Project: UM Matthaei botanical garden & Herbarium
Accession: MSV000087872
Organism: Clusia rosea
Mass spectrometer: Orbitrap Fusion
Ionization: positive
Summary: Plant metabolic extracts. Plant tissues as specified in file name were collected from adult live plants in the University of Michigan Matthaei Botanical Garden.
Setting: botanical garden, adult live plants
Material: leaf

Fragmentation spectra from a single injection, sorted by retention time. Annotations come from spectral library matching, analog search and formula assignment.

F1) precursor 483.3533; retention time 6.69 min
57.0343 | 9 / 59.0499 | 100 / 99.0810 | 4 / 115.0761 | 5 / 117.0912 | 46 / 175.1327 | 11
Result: Assigned ions: 175.1327 C9H19O3+, 117.0912 C6H13O2+, 59.0499 C3H7O+, 57.0343 C3H5O+. PPG (8), C24H50O9, [M+H]+, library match (level 2). SMILES CC(O)COC(C)COC(C)COC(C)COC(C)COC(C)COC(C)COC(C)CO. Compound class: Organic oxygen compounds / Organooxygen compounds.

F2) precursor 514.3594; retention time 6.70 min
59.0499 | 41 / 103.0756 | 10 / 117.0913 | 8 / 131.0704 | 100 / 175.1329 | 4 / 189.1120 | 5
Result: Likely formula C24H48O10 ([M+NH4]+, ion C24H52NO10+). Estimated probability 0.98.
Possible structures for C24H48O10 [M+NH4]+ (probability): CC(O)COC(C)COC(C)COC(C)COC(C)COC(C)COC(C)COC(C)C(=O)O (in silico), p=16%; CC(O)COC(C)COC(C)COC(C)C(=O)OC(C)COC(C)COC(C)COC(C)CO, p=8%; CC(O)COC(C)COC(C)COC(C)COC(C)COC(C)COC(C)COCCC(=O)O, p=4%; something else, p=72%

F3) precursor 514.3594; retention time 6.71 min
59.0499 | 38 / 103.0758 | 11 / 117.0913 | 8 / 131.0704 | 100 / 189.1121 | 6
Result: Main product ions: 131.0704 C6H11O3+, 117.0913 C6H13O2+, 103.0758 C5H11O2+, 59.0499 C3H7O+. Likely formula C24H48O10 ([M+NH4]+, ion C24H52NO10+). Estimated probability 0.98.
Possible structures for C24H48O10 [M+NH4]+ (probability): CC(O)COC(C)COC(C)COC(C)COC(C)COC(C)COC(C)COC(C)C(=O)O (in silico), p=16%; CC(O)COC(C)COC(C)COC(C)C(=O)OC(C)COC(C)COC(C)COC(C)CO, p=8%; CC(O)COC(C)COC(C)COC(C)COC(C)COC(C)COC(C)COCCC(=O)O, p=4%; something else, p=72%

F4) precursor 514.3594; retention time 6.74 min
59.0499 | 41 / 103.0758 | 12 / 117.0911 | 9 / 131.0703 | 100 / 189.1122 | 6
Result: Fragments: 189.1122 C9H17O4+, 131.0703 C6H11O3+, 117.0911 C6H13O2+, 103.0758 C5H11O2+, 59.0499 C3H7O+. Likely formula C24H48O10 ([M+NH4]+, ion C24H52NO10+). Estimated probability 0.98.
Possible structures for C24H48O10 [M+NH4]+ (probability): CC(O)COC(C)COC(C)COC(C)COC(C)COC(C)COC(C)COC(C)C(=O)O (in silico), p=16%; CC(O)COC(C)COC(C)COC(C)C(=O)OC(C)COC(C)COC(C)COC(C)CO, p=8%; CC(O)COC(C)COC(C)COC(C)COC(C)COC(C)COC(C)COCCC(=O)O, p=4%; something else, p=72%

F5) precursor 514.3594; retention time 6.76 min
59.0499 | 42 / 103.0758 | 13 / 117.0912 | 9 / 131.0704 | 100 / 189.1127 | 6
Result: Likely formula C24H48O10 ([M+NH4]+, ion C24H52NO10+). Estimated probability 0.98.
Possible structures for C24H48O10 [M+NH4]+ (probability): CC(O)COC(C)COC(C)COC(C)COC(C)COC(C)COC(C)COC(C)C(=O)O (in silico), p=16%; CC(O)COC(C)COC(C)COC(C)C(=O)OC(C)COC(C)COC(C)COC(C)CO, p=8%; CC(O)COC(C)COC(C)COC(C)COC(C)COC(C)COC(C)COCCC(=O)O, p=4%; something else, p=72%

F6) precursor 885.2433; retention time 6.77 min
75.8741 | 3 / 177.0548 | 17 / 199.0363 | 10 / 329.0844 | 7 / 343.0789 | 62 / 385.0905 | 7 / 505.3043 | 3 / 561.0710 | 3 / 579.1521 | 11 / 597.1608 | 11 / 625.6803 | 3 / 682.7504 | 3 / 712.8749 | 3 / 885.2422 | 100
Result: [M+Na]+ of C40H46O21: COc1cc(C=CC(=O)OCC2OC(COC(C)=O)(OC3OC(COC(C)=O)C(OC(C)=O)C(O)C3OC(C)=O)C(OC(=O)C=Cc3ccc(O)c(OC)c3)C2O)ccc1O, or an isomer much like it. Class: Carboxylic acids and derivatives. Estimated probability 0.95.
Possible structures for C40H46O21 [M+Na]+ (probability): COc1cc(C=CC(=O)OCC2OC(COC(C)=O)(OC3OC(COC(C)=O)C(OC(C)=O)C(O)C3OC(C)=O)C(OC(=O)C=Cc3ccc(O)c(OC)c3)C2O)ccc1O, p=17%; COc1cc(C=CC(=O)OCC2OC(COC(C)=O)(OC3OC(COC(C)=O)C(O)C(OC(C)=O)C3OC(C)=O)C(OC(=O)C=Cc3ccc(O)c(OC)c3)C2O)ccc1O, p=10%; COc1cc(C=CC(=O)OCC2OC(COC(C)=O)(OC3OC(COC(C)=O)C(OC(C)=O)C(OC(C)=O)C3O)C(OC(=O)C=Cc3ccc(O)c(OC)c3)C2O)ccc1O, p=6%; COc1cc(C=CC(=O)OCC2OC(CO)(OC3OC(COC(C)=O)C(OC(C)=O)C(O)C3OC(C)=O)C(OC(=O)C=Cc3ccc(OC(C)=O)c(OC)c3)C2O)ccc1O (in silico), p=4%; something else, p=63%

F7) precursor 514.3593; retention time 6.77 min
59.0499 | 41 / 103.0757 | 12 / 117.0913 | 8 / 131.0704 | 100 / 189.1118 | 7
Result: Likely formula C24H48O10 ([M+NH4]+, ion C24H52NO10+). Estimated probability 0.98.
Possible structures for C24H48O10 [M+NH4]+ (probability): CC(O)COC(C)COC(C)COC(C)COC(C)COC(C)COC(C)COC(C)C(=O)O (in silico), p=16%; CC(O)COC(C)COC(C)COC(C)C(=O)OC(C)COC(C)COC(C)COC(C)CO, p=8%; CC(O)COC(C)COC(C)COC(C)COC(C)COC(C)COC(C)COCCC(=O)O, p=4%; something else, p=72%

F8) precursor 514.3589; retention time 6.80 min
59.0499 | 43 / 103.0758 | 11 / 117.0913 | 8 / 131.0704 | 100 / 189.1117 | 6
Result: Likely formula C24H48O10 ([M+NH4]+, ion C24H52NO10+). Estimated probability 0.98.
Possible structures for C24H48O10 [M+NH4]+ (probability): CC(O)COC(C)COC(C)COC(C)COC(C)COC(C)COC(C)COC(C)C(=O)O (in silico), p=16%; CC(O)COC(C)COC(C)COC(C)C(=O)OC(C)COC(C)COC(C)COC(C)CO, p=8%; CC(O)COC(C)COC(C)COC(C)COC(C)COC(C)COC(C)COCCC(=O)O, p=4%; something else, p=72%

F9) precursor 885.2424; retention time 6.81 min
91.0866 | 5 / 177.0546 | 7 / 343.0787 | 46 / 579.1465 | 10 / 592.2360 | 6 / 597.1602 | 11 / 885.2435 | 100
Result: [M+Na]+ of C40H46O21: COc1cc(C=CC(=O)OCC2OC(COC(C)=O)(OC3OC(COC(C)=O)C(OC(C)=O)C(O)C3OC(C)=O)C(OC(=O)C=Cc3ccc(O)c(OC)c3)C2O)ccc1O, or an isomer much like it. Class: Carboxylic acids and derivatives. Estimated probability 0.93.
Possible structures for C40H46O21 [M+Na]+ (probability): COc1cc(C=CC(=O)OCC2OC(COC(C)=O)(OC3OC(COC(C)=O)C(OC(C)=O)C(O)C3OC(C)=O)C(OC(=O)C=Cc3ccc(O)c(OC)c3)C2O)ccc1O, p=17%; COc1cc(C=CC(=O)OCC2OC(COC(C)=O)(OC3OC(COC(C)=O)C(O)C(OC(C)=O)C3OC(C)=O)C(OC(=O)C=Cc3ccc(O)c(OC)c3)C2O)ccc1O, p=10%; COc1cc(C=CC(=O)OCC2OC(COC(C)=O)(OC3OC(COC(C)=O)C(OC(C)=O)C(OC(C)=O)C3O)C(OC(=O)C=Cc3ccc(O)c(OC)c3)C2O)ccc1O, p=6%; COc1cc(C=CC(=O)OCC2OC(CO)(OC3OC(COC(C)=O)C(OC(C)=O)C(O)C3OC(C)=O)C(OC(=O)C=Cc3ccc(OC(C)=O)c(OC)c3)C2O)ccc1O (in silico), p=4%; something else, p=63%

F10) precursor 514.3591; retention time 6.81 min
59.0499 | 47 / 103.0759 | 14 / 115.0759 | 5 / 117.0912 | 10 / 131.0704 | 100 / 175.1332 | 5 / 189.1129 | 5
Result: Assigned ions: 131.0704 C6H11O3+, 59.0499 C3H7O+. Likely formula C24H48O10 ([M+NH4]+, ion C24H52NO10+). Estimated probability 0.98.
Possible structures for C24H48O10 [M+NH4]+ (probability): CC(O)COC(C)COC(C)COC(C)COC(C)COC(C)COC(C)COC(C)C(=O)O (in silico), p=16%; CC(O)COC(C)COC(C)COC(C)C(=O)OC(C)COC(C)COC(C)COC(C)CO, p=8%; CC(O)COC(C)COC(C)COC(C)COC(C)COC(C)COC(C)COCCC(=O)O, p=4%; something else, p=72%

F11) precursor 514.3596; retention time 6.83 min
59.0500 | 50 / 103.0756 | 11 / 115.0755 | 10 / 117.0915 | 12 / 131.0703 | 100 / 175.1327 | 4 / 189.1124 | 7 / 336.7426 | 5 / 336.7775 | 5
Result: Fragments: 189.1124 C9H17O4+, 131.0703 C6H11O3+, 117.0915 C6H13O2+, 115.0755 C6H11O2+, 103.0756 C5H11O2+, 59.0500 C3H7O+. Likely formula C24H48O10 ([M+NH4]+, ion C24H52NO10+). Estimated probability 0.98.
Possible structures for C24H48O10 [M+NH4]+ (probability): CC(O)COC(C)COC(C)COC(C)COC(C)COC(C)COC(C)COC(C)C(=O)O (in silico), p=16%; CC(O)COC(C)COC(C)COC(C)C(=O)OC(C)COC(C)COC(C)COC(C)CO, p=8%; CC(O)COC(C)COC(C)COC(C)COC(C)COC(C)COC(C)COCCC(=O)O, p=4%; something else, p=72%

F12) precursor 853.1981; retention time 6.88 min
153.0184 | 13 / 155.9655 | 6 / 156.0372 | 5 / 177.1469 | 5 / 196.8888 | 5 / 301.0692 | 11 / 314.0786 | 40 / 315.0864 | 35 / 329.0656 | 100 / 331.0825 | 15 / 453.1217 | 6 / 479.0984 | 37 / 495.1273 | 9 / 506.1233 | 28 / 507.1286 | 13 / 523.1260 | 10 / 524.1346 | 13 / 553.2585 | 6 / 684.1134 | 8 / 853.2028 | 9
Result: Unassigned.

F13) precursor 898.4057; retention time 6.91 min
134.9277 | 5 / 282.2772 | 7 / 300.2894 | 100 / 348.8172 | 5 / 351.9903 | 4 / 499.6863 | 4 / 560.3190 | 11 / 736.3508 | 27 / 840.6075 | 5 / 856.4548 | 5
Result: Unknown.

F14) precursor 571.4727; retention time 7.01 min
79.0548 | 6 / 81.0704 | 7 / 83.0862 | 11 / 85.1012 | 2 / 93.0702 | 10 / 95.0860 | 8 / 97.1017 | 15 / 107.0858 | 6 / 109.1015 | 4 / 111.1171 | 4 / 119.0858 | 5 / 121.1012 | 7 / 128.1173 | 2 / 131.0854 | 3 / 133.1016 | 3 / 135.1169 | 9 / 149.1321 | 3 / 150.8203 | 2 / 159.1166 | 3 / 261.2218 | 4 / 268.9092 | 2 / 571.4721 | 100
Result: The ion is C37H63O4+. Class: Glycerolipids. Estimated probability 0.99.

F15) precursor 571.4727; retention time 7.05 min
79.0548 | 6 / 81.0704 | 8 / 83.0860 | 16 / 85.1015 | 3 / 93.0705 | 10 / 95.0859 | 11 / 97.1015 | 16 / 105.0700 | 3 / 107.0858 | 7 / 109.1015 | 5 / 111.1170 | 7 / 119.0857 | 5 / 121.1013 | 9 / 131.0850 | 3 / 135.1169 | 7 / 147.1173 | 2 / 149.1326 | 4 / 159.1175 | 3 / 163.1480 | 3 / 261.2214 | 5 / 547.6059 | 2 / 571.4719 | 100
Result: The ion is C37H63O4+. Class: Glycerolipids. Estimated probability 0.99.

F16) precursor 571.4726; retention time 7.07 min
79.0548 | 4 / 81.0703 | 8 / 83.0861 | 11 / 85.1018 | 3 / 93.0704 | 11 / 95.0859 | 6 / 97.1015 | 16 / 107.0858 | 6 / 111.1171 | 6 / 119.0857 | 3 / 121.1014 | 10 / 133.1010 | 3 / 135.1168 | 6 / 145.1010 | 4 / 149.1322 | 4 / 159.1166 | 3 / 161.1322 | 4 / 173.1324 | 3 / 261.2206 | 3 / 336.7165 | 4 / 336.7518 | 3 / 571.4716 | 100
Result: The ion is C37H63O4+. Class: Glycerolipids. Estimated probability 0.99.

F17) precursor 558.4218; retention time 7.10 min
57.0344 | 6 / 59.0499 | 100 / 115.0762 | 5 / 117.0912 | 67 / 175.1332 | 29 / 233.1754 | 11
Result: Peaks explained: 117.0912 C6H13O2+, 59.0499 C3H7O+. C27H56O10, seen as [M+NH4]+; assigned to PPG (9), CC(O)COC(C)COC(C)COC(C)COC(C)COC(C)COC(C)COC(C)COC(C)CO. Class: Organooxygen compounds. Estimated probability 0.96.
Possible structures for C27H56O10 [M+NH4]+ (probability): PPG (9), CC(O)COC(C)COC(C)COC(C)COC(C)COC(C)COC(C)COC(C)COC(C)CO, p=96%; something else, p=4%

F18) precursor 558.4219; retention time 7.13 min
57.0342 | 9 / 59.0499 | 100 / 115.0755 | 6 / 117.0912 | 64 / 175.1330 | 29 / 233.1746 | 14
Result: Fragments: 175.1330 C9H19O3+, 117.0912 C6H13O2+, 59.0499 C3H7O+. C27H56O10, seen as [M+NH4]+; assigned to PPG (9), CC(O)COC(C)COC(C)COC(C)COC(C)COC(C)COC(C)COC(C)COC(C)CO. Class: Organooxygen compounds. Estimated probability 0.97.
Possible structures for C27H56O10 [M+NH4]+ (probability): PPG (9), CC(O)COC(C)COC(C)COC(C)COC(C)COC(C)COC(C)COC(C)COC(C)CO, p=97%; something else, p=3%

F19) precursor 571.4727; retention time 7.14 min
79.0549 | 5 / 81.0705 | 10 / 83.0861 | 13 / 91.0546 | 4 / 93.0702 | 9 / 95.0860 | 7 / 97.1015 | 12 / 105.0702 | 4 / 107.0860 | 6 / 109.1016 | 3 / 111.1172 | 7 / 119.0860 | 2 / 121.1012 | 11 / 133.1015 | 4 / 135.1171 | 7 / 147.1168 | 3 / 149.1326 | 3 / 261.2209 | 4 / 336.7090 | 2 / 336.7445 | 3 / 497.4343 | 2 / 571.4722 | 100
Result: The ion is C37H63O4+. Class: Glycerolipids. Estimated probability 0.99.

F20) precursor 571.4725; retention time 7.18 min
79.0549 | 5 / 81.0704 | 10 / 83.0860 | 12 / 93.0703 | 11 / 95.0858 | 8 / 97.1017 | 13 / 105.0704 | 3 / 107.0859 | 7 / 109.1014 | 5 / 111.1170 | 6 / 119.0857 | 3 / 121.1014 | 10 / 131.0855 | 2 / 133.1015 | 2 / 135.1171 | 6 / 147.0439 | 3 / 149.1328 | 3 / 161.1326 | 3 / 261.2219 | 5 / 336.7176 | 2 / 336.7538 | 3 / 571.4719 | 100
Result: Main product ions: 97.1017 C7H13+, 93.0703 C7H9+, 83.0860 C6H11+. The ion is C37H63O4+. Class: Glycerolipids. Estimated probability 0.99.

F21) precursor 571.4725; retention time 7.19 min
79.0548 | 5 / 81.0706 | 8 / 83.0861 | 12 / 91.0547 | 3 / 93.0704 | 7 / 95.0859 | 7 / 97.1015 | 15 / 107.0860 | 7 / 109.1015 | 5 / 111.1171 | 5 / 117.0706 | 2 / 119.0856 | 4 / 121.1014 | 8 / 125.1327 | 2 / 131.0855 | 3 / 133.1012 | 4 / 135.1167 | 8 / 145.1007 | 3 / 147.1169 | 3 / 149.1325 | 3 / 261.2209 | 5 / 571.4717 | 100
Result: Fragment formulas: 121.1014 C9H13+, 97.1015 C7H13+, 83.0861 C6H11+. The ion is C37H63O4+. Class: Glycerolipids. Estimated probability 0.99.

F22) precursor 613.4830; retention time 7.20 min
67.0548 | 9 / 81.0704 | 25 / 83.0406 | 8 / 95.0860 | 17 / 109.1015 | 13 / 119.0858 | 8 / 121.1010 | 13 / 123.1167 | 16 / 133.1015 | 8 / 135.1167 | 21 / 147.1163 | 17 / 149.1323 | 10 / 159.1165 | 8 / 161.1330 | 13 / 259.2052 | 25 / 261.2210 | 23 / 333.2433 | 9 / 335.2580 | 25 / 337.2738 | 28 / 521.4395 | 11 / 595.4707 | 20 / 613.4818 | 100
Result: The ion is C39H65O5+. Class: Glycerolipids. Estimated probability 1.00.

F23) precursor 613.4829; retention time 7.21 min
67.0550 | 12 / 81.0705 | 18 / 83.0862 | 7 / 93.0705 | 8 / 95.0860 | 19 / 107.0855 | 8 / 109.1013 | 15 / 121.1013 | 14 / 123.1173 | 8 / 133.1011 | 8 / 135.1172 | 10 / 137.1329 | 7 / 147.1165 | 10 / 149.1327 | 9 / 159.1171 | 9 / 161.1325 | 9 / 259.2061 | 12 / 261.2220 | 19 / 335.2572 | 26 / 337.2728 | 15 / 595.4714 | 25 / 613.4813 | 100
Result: The ion is C39H65O5+. Class: Glycerolipids. Estimated probability 1.00.

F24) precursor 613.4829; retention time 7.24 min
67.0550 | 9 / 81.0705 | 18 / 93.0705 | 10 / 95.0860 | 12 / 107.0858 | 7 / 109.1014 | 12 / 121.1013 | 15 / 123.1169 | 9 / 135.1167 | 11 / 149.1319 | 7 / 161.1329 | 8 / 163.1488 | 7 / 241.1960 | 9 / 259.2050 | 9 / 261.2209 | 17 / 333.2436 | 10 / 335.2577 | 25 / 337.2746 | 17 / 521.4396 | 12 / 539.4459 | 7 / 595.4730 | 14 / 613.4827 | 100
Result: Main product ions: 595.4730 C39H63O4+, 337.2746 C21H37O3+, 335.2577 C21H35O3+, 261.2209 C18H29O+, 121.1013 C9H13+, 81.0705 C6H9+. The ion is C39H65O5+. Class: Glycerolipids. Estimated probability 1.00.

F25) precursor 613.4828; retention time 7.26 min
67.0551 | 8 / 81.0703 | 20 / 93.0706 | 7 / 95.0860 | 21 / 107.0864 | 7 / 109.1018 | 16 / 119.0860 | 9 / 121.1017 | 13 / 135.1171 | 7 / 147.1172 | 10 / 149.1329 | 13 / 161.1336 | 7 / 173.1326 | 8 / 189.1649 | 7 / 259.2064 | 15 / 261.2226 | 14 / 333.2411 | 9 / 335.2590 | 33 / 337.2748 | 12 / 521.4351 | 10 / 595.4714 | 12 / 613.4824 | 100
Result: Fragments: 335.2590 C21H35O3+, 95.0860 C7H11+. The ion is C39H65O5+. Class: Glycerolipids. Estimated probability 1.00.
